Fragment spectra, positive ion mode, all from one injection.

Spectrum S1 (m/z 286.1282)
very strong [over 50%]: 138.018 [C6H4NO3+] | strong [20 to 50%]: 268.117 [C13H18NO5+],152.107 [C9H14NO+],139.039 [C7H7O3+],134.096 [C9H12N+] | medium [5 to 20%]: 267.137,222.112 [C12H16NO3+],198.112 [C10H16NO3+],180.102 [C10H14NO2+],162.091 [C10H12NO+],138.055 [C7H8NO2+],133.101 [C10H13+],113.059 [C6H9O2+],107.085 [C8H11+]
Which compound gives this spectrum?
Ion C13H20NO6+, likely [M+H]+ of C13H19NO6; structure open. (p = 0.83). tR 3.8 min.

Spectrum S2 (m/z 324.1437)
very strong [over 50%]: 210.087,188.055 [C7H10NO5+],163.075 [C10H11O2+] | strong [20 to 50%]: 306.134 [C16H20NO5+],305.164,288.123 [C16H18NO4+],287.154,262.107 [C14H16NO4+],244.096 [C14H14NO3+],192.077 [C11H12O3+•],170.044 [C7H8NO4+],152.034 [C7H6NO3+],102.055 [C4H8NO2+],100.039 [C4H6NO2+]
Identity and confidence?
Ion C16H22NO6+, likely [M+H]+ of C16H21NO6; structure open. (p = 0.94). tR 3.9 min.

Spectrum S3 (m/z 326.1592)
very strong [over 50%]: 308.148 [C16H22NO5+],290.138 [C16H20NO4+],280.154 [C15H22NO4+],272.128 [C16H18NO3+],246.112 [C14H16NO3+],200.091 [C9H14NO4+],188.055 [C7H10NO5+],81.070 [C6H9+] | strong [20 to 50%]: 264.123 [C14H18NO4+],182.081 [C9H12NO3+],165.091 [C10H13O2+],152.034 [C7H6NO3+],144.065 [C6H10NO3+],100.039 [C4H6NO2+]
Annotation?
Ion C16H24NO6+, likely [M+H]+ of C16H23NO6; structure open. (p = 0.98). tR 3.9 min.

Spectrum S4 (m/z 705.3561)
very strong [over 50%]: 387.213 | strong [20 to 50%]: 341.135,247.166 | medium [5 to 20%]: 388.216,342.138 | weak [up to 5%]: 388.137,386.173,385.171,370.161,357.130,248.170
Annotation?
Unassigned. tR 3.9 min.

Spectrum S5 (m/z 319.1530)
very strong [over 50%]: 319.153 [C18H23O5+ (precursor)] | strong [20 to 50%]: 301.142 [C18H21O4+] | medium [5 to 20%]: 272.080,207.065 [C11H11O4+],191.070 [C11H11O3+],181.049 [C9H9O4+],165.091 [C10H13O2+],155.033 [C7H7O4+],153.018 [C7H5O4+],133.101 [C10H13+],107.085 [C8H11+],81.070 [C6H9+],79.054 [C6H7+] | weak [up to 5%]: 161.096 [C11H13O+]
Best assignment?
Ion formula C18H23O5+; adduct and structure open. (p = 1.00). tR 3.9 min.

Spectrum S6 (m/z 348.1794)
very strong [over 50%]: 348.179 [C19H26NO5+ (precursor)],330.169 [C19H24NO4+],182.044 [C8H8NO4+] | medium [5 to 20%]: 331.172,154.049 [C7H8NO3+],140.034 [C6H6NO3+],133.101 [C10H13+],112.039 [C5H6NO2+],107.085 [C8H11+] | weak [up to 5%]: 312.158 [C19H22NO3+],302.174 [C18H24NO3+],266.102 [C13H16NO5+],236.091 [C12H14NO4+],164.034 [C8H6NO3+]
What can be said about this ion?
Ion formula C19H26NO5+; adduct and structure open. (p = 1.00). tR 3.9 min.

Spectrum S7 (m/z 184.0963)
very strong [over 50%]: 184.096 [C9H14NO3+ (precursor)] | strong [20 to 50%]: 167.070 [C9H11O3+],139.075 [C8H11O2+],125.059 [C7H9O2+] | medium [5 to 20%]: 166.086 [C9H12NO2+],157.086 [C8H13O3+],142.049 [C6H8NO3+] | weak [up to 5%]: 142.086 [C7H12NO2+],141.054 [C7H9O3+],124.075 [C7H10NO+],121.065 [C8H9O+],97.065 [C6H9O+],81.070 [C6H9+],72.081 [C4H10N+]
What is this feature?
Ion C9H14NO3+, likely [M+H]+ of C9H13NO3; structure open. (p = 0.93). tR 4.0 min.
Possible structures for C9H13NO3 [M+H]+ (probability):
3-Aipta, CC(=O)C1=C(O)C(C(C)C)NC1=O, p=0.15
other, p=0.85

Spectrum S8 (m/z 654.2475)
very strong [over 50%]: 457.144 | medium [5 to 20%]: 636.238 [C28H33F3N7O7+],458.146,456.149 [C19H21F3N5O5+],439.133,278.050 [C8H7F3N5O3+] | weak [up to 5%]: 442.084,415.134,401.080,400.074,362.071,357.130,277.054,180.101
Annotation?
Formula only (level 4): C28H34F3N7O8, [M+H]+. tR 4.0 min.

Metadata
Organism: Alternaria
Instrument: Q Exactive
Study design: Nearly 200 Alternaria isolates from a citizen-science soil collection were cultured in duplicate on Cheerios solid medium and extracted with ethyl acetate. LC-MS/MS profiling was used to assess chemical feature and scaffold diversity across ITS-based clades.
Material: fungal culture extract
Extract: ethyl acetate
Method: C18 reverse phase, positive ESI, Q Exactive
Time: 3 weeks
Dataset: Chemical and Genetic Fungal Diversity
